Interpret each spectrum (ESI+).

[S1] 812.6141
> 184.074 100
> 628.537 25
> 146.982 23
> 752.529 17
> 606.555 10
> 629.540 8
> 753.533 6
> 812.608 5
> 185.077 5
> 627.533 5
C46H87NO8P+; most likely C46H86NO8P as [M+H]+. No structure assigned. Class: Glycerophospholipids. Retention time: 3499 s.
Peaks: 184.074: C5H15NO4P+ | 627.533: C41H71O4+ | 812.608: C46H87NO8P+ precursor

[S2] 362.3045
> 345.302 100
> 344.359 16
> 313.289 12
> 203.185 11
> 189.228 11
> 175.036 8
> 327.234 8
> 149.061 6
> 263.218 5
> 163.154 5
Ion formula C23H40NO2+; adduct and structure open. Retention time: 2040 s.
Peaks: 345.302: C23H39NO+•

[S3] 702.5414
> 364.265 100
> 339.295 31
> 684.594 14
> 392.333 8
Ion formula C39H77NO7P+; adduct and structure open. Class: Glycerophospholipids. Retention time: 3509 s.
Peaks: 364.265: C25H34NO+

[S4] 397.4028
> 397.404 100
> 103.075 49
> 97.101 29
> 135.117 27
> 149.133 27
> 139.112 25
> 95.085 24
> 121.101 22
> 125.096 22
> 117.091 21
C26H53O2+; most likely C26H52O2 as [M+H]+. No structure assigned. Retention time: 3673 s.
Peaks: 95.085: C7H11+ | 97.101: C7H13+ | 103.075: C5H11O2+ | 117.091: C6H13O2+ | 121.101: C9H13+ | 125.096: C8H13O+ | 135.117: C10H15+ | 139.112: C9H15O+ | 149.133: C11H17+ | 397.404: C26H53O2+ precursor
Chance of each structure for C26H52O2 [M+H]+: Methyl pentacosanoate, CCCCCCCCCCCCCCCCCCCCCCCCC(=O)OC: 0.11 | Ethyl tetracosanoate, CCCCCCCCCCCCCCCCCCCCCCCC(=O)OCC: 0.04 | octyl octadecanoate, CCCCCCCCCCCCCCCCCC(=O)OCCCCCCCC: 0.03 | other: 0.82

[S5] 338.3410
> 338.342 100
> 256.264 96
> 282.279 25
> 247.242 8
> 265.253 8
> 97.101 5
C22H44NO+; most likely C22H43NO as [M+H]+. No structure assigned. Retention time: 2014 s.
Peaks: 97.101: C7H13+ | 256.264: C16H34NO+ | 265.253: C18H33O+ | 282.279: C18H36NO+ | 338.342: C22H44NO+ precursor

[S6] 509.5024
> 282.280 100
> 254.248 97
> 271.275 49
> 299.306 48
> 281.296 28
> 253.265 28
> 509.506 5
Ion formula C32H65N2O2+; adduct and structure open. Retention time: 3243 s.
Peaks: 253.265: C16H33N2+ | 254.248: C16H32NO+ | 271.275: C16H35N2O+ | 281.296: C18H37N2+ | 282.280: C18H36NO+ | 299.306: C18H39N2O+ | 509.506: C32H65N2O2+ precursor

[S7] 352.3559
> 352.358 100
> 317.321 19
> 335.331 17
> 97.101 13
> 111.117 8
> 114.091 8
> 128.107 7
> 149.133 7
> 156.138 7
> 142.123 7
Ion formula C23H46NO+; adduct and structure open. Class: Fatty Acyls. Retention time: 2313 s.
Peaks: 97.101: C7H13+ | 111.117: C8H15+ | 114.091: C6H12NO+ | 128.107: C7H14NO+ | 142.123: C8H16NO+ | 149.133: C11H17+ | 156.138: C9H18NO+ | 317.321: C23H41+ | 335.331: C23H43O+ | 352.358: C23H46NO+ precursor

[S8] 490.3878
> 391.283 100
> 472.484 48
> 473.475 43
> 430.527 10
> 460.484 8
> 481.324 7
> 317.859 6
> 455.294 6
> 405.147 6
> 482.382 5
Ion formula C30H52NO4+; adduct and structure open. Retention time: 1944 s.
Peaks: 391.283: C24H39O4+
Chance of each structure for C30H48O4 [M+NH4]+: Hederagenin, CC1(C)CCC2(C(=O)O)CCC3(C)C(=CCC4C5(C)CCC(O)C(C)(CO)C5CCC43C)C2C1: 0.10 | Maslinic acid, CC1(C)CCC2(C(=O)O)CCC3(C)C(=CCC4C5(C)CC(O)C(O)C(C)(C)C5CCC43C)C2C1: 0.05 | Corosolic acid, CC1CCC2(C(=O)O)CCC3(C)C(=CCC4C5(C)CC(O)C(O)C(C)(C)C5CCC43C)C2C1C: 0.04 | other: 0.81

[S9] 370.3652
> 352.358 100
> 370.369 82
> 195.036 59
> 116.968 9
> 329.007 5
C23H48NO2+; most likely C23H47NO2 as [M+H]+. No structure assigned. Retention time: 2157 s.
Peaks: 352.358: C23H46NO+ | 370.369: C23H48NO2+ precursor

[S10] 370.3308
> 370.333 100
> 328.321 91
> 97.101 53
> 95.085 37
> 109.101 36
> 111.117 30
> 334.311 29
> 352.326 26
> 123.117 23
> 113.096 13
C22H44NO3+; most likely C22H43NO3 as [M+H]+. No structure assigned. Retention time: 1995 s.
Peaks: 95.085: C7H11+ | 97.101: C7H13+ | 109.101: C8H13+ | 111.117: C8H15+ | 113.096: C7H13O+ | 123.117: C9H15+ | 328.321: C20H42NO2+ | 334.311: C22H40NO+ | 370.333: C22H44NO3+ precursor

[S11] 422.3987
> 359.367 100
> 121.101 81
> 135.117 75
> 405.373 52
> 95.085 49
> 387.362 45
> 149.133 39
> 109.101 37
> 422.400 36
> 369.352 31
Best ion formula, uncertain: C27H52NO2+. Retention time: 2481 s.
Peaks: 95.085: C7H11+ | 109.101: C8H13+ | 121.101: C9H13+ | 135.117: C10H15+ | 149.133: C11H17+ | 359.367: C26H47+ | 369.352: C27H45+ | 387.362: C27H47O+ | 405.373: C27H49O2+ | 422.400: C27H52NO2+ precursor

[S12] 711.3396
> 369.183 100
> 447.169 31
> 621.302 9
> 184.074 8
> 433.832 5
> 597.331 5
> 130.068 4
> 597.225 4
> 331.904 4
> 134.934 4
Unassigned. Retention time: 1716 s.

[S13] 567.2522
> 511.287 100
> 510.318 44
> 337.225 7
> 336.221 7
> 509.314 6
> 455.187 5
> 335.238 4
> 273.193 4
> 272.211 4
No confident match or formula. Retention time: 2218 s.

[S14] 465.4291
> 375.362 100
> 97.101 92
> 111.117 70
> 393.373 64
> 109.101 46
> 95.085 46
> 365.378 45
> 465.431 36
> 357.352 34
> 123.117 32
Best ion formula, uncertain: C30H57O3+. Retention time: 2685 s.
Peaks: 95.085: C7H11+ | 97.101: C7H13+ | 109.101: C8H13+ | 111.117: C8H15+ | 123.117: C9H15+ | 365.378: C25H49O+ | 375.362: C26H47O+ | 393.373: C26H49O2+ | 465.431: C30H57O3+ precursor

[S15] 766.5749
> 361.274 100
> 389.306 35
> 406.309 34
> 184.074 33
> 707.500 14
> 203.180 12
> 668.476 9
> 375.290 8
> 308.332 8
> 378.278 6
Ion formula C44H81NO7P+; adduct and structure open. Retention time: 3540 s.
Peaks: 184.074: C5H15NO4P+ | 203.180: C15H23+ | 308.332: C21H42N+ | 361.274: C23H37O3+ | 375.290: C24H39O3+ | 378.278: C19H41NO4P+ | 389.306: C25H41O3+ | 406.309: C21H45NO4P+ | 707.500: C41H72O7P+

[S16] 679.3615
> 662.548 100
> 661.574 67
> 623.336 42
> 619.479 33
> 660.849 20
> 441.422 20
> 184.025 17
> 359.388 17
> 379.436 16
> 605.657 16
Not annotated. Retention time: 2261 s.

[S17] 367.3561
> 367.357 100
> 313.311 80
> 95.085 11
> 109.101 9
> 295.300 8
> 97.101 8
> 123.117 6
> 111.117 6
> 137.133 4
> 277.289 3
Ion formula C24H47O2+; adduct and structure open. Retention time: 2939 s.
Peaks: 95.085: C7H11+ | 97.101: C7H13+ | 109.101: C8H13+ | 111.117: C8H15+ | 123.117: C9H15+ | 137.133: C10H17+ | 277.289: C20H37+ | 295.300: C20H39O+ | 313.311: C20H41O2+ | 367.357: C24H47O2+ precursor

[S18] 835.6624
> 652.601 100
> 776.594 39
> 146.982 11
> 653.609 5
Lipid SM 42:2;O2 (C47H93N2O6P, [M+Na]+); chains and positions are not fixed. Retention time: 3640 s.
Peaks: 146.982: C2H5NaO4P+ | 776.594: C44H84NNaO6P+

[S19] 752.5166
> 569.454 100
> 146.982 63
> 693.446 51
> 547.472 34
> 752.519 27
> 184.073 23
C40H76NNaO8P+; most likely C40H76NO8P as [M+Na]+. No structure assigned. Retention time: 2892 s.
Peaks: 146.982: C2H5NaO4P+ | 693.446: C37H67NaO8P+ | 752.519: C40H76NNaO8P+ precursor

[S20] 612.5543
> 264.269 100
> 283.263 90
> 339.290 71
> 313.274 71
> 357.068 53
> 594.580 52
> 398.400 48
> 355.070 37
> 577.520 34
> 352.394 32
Ion formula C37H74NO5+; adduct and structure open. Class: Glycerolipids. Retention time: 3668 s.
Peaks: 264.269: C18H34N+ | 283.263: C18H35O2+ | 313.274: C19H37O3+ | 339.290: C21H39O3+ | 352.394: C24H50N+ | 398.400: C25H52NO2+ | 577.520: C37H69O4+

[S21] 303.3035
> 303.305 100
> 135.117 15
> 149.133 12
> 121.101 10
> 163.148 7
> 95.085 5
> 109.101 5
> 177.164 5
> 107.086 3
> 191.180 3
Ion formula C22H39+; adduct and structure open. Retention time: 2264 s.
Peaks: 95.085: C7H11+ | 107.086: C8H11+ | 109.101: C8H13+ | 121.101: C9H13+ | 135.117: C10H15+ | 149.133: C11H17+ | 163.148: C12H19+ | 177.164: C13H21+ | 191.180: C14H23+ | 303.305: C22H39+ precursor

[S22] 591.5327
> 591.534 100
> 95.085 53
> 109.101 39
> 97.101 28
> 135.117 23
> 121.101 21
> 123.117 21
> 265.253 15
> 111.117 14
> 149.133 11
Ion formula C38H71O4+; adduct and structure open. Class: Glycerolipids. Retention time: 3061 s.
Peaks: 95.085: C7H11+ | 97.101: C7H13+ | 109.101: C8H13+ | 111.117: C8H15+ | 121.101: C9H13+ | 123.117: C9H15+ | 135.117: C10H15+ | 149.133: C11H17+ | 265.253: C18H33O+ | 591.534: C38H71O4+ precursor

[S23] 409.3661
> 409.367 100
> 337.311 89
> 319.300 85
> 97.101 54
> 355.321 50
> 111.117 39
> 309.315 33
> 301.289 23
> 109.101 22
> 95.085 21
Ion formula C26H49O3+; adduct and structure open. Retention time: 1767 s.
Peaks: 95.085: C7H11+ | 97.101: C7H13+ | 109.101: C8H13+ | 111.117: C8H15+ | 309.315: C21H41O+ | 319.300: C22H39O+ | 337.311: C22H41O2+ | 355.321: C22H43O3+ | 409.367: C26H49O3+ precursor

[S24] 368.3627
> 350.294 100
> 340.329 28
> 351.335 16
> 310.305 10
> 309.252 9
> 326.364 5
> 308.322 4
Not annotated. Retention time: 1864 s.

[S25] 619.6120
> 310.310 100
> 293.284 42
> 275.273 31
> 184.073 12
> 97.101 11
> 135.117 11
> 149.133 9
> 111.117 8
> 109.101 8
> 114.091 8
Ion formula C40H79N2O2+; adduct and structure open. Retention time: 1801 s.
Peaks: 97.101: C7H13+ | 109.101: C8H13+ | 111.117: C8H15+ | 114.091: C6H12NO+ | 135.117: C10H15+ | 149.133: C11H17+ | 275.273: C20H35+ | 293.284: C20H37O+ | 310.310: C20H40NO+

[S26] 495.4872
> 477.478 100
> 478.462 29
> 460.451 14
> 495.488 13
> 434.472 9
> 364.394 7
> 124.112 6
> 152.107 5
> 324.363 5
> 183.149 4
C31H63N2O2+; most likely C31H62N2O2 as [M+H]+. No structure assigned. Retention time: 2648 s.
Peaks: 124.112: C8H14N+ | 152.107: C9H14NO+ | 183.149: C10H19N2O+ | 324.363: C22H46N+ | 364.394: C25H50N+ | 434.472: C30H60N+ | 460.451: C31H58NO+ | 477.478: C31H61N2O+ | 478.462: C31H60NO2+ | 495.488: C31H63N2O2+ precursor

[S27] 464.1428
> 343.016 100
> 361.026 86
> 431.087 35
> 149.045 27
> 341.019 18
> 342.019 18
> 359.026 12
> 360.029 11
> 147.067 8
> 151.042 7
Not annotated. Retention time: 3027 s.

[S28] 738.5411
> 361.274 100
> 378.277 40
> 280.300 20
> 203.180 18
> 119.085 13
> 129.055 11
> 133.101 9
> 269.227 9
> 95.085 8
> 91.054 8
Ion formula C42H77NO7P+; adduct and structure open. Retention time: 3373 s.
Peaks: 91.054: C7H7+ | 95.085: C7H11+ | 119.085: C9H11+ | 129.055: C6H9O3+ | 133.101: C10H13+ | 203.180: C15H23+ | 269.227: C20H29+ | 280.300: C19H38N+ | 361.274: C23H37O3+ | 378.277: C19H41NO4P+

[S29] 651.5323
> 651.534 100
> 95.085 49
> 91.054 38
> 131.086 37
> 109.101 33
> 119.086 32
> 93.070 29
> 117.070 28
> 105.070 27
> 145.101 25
Ion formula C43H71O4+; adduct and structure open. Retention time: 2953 s.
Peaks: 91.054: C7H7+ | 93.070: C7H9+ | 95.085: C7H11+ | 105.070: C8H9+ | 109.101: C8H13+ | 117.070: C9H9+ | 119.086: C9H11+ | 131.086: C10H11+ | 145.101: C11H13+ | 651.534: C43H71O4+ precursor

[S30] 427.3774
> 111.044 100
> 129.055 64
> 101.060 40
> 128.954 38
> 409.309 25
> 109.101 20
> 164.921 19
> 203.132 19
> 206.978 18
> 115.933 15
C26H51O4+; most likely C26H50O4 as [M+H]+. No structure assigned. Retention time: 1780 s.
Peaks: 101.060: C5H9O2+ | 109.101: C8H13+ | 111.044: C6H7O2+ | 129.055: C6H9O3+
Chance of each structure for C26H50O4 [M+H]+: bis(8-methylnonyl) hexanedioate, CC(C)CCCCCCCOC(=O)CCCCC(=O)OCCCCCCCC(C)C: 0.13 | didecyl hexanedioate, CCCCCCCCCCOC(=O)CCCCC(=O)OCCCCCCCCCC: 0.04 | other: 0.83

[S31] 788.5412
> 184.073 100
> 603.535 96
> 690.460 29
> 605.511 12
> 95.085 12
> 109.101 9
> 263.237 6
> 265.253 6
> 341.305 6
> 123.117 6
C42H79NO10P+; most likely C42H78NO10P as [M+H]+. No structure assigned. Retention time: 3106 s.
Peaks: 95.085: C7H11+ | 109.101: C8H13+ | 123.117: C9H15+ | 184.073: C5H15NO4P+ | 263.237: C18H31O+ | 265.253: C18H33O+ | 341.305: C21H41O3+ | 603.535: C39H71O4+ | 690.460: C40H67O7P+•

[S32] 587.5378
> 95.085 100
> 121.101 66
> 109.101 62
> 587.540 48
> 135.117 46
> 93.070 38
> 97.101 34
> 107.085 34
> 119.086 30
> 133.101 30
Best ion formula, uncertain: C39H71O3+. Retention time: 3474 s.
Peaks: 93.070: C7H9+ | 95.085: C7H11+ | 97.101: C7H13+ | 107.085: C8H11+ | 109.101: C8H13+ | 119.086: C9H11+ | 121.101: C9H13+ | 133.101: C10H13+ | 135.117: C10H15+ | 587.540: C39H71O3+ precursor

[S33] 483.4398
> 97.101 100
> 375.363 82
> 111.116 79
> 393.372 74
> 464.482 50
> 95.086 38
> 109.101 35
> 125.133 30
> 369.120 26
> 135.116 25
Ion formula C30H59O4+; adduct and structure open. Retention time: 2676 s.
Peaks: 95.086: C7H11+ | 97.101: C7H13+ | 109.101: C8H13+ | 111.116: C8H15+ | 125.133: C9H17+ | 135.116: C10H15+ | 393.372: C26H49O2+
Chance of each structure for C30H58O4 [M+H]+: CCCCCCCCCCC(O)C1CCC(C2CCC(C(O)CCCCCCCCCC)O2)O1: 0.08 | dimethyl octacosanedioate, COC(=O)CCCCCCCCCCCCCCCCCCCCCCCCCCC(=O)OC: 0.04 | 29-methoxy-29-oxononacosanoic acid, COC(=O)CCCCCCCCCCCCCCCCCCCCCCCCCCCC(=O)O: 0.04 | other: 0.84

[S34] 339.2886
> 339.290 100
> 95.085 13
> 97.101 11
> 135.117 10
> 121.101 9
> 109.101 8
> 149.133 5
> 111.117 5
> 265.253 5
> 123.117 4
Ion formula C21H39O3+; adduct and structure open. Retention time: 2530 s.
Peaks: 95.085: C7H11+ | 97.101: C7H13+ | 109.101: C8H13+ | 111.117: C8H15+ | 121.101: C9H13+ | 123.117: C9H15+ | 135.117: C10H15+ | 149.133: C11H17+ | 265.253: C18H33O+ | 339.290: C21H39O3+ precursor

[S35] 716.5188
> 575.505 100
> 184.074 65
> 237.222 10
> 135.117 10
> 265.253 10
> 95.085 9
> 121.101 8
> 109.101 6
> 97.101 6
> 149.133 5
Ion formula C39H75NO8P+; adduct and structure open. Retention time: 3188 s.
Peaks: 95.085: C7H11+ | 97.101: C7H13+ | 109.101: C8H13+ | 121.101: C9H13+ | 135.117: C10H15+ | 149.133: C11H17+ | 184.074: C5H15NO4P+ | 237.222: C16H29O+ | 265.253: C18H33O+ | 575.505: C37H67O4+

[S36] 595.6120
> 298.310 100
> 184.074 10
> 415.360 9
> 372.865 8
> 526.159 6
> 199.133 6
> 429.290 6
Ion formula C38H79N2O2+; adduct and structure open. Retention time: 1847 s.
Peaks: 298.310: C19H40NO+

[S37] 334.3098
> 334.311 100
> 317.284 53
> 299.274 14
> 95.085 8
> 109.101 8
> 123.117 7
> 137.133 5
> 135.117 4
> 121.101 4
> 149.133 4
Ion formula C22H40NO+; adduct and structure open. Retention time: 1730 s.
Peaks: 95.085: C7H11+ | 109.101: C8H13+ | 121.101: C9H13+ | 123.117: C9H15+ | 135.117: C10H15+ | 137.133: C10H17+ | 149.133: C11H17+ | 299.274: C22H35+ | 317.284: C22H37O+ | 334.311: C22H40NO+ precursor

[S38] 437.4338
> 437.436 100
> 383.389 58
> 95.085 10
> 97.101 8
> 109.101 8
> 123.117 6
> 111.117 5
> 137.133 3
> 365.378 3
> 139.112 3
Best ion formula, uncertain: C29H57O2+. Another ion of the same compound would help confirm this. Retention time: 3575 s.
Peaks: 95.085: C7H11+ | 97.101: C7H13+ | 109.101: C8H13+ | 111.117: C8H15+ | 123.117: C9H15+ | 137.133: C10H17+ | 139.112: C9H15O+ | 365.378: C25H49O+ | 383.389: C25H51O2+ | 437.436: C29H57O2+ precursor

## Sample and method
Organism or sample type: Homo sapiens
MS platform: LTQ Orbitrap Velos
Preparation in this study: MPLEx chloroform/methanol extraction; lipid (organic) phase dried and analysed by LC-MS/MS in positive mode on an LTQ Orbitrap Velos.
Method: lipidomics, positive mode
Time: 12 hours
Treatment: MERS-CoV delta4b mutant infection
Material: Calu-3 2B4 cells
Project: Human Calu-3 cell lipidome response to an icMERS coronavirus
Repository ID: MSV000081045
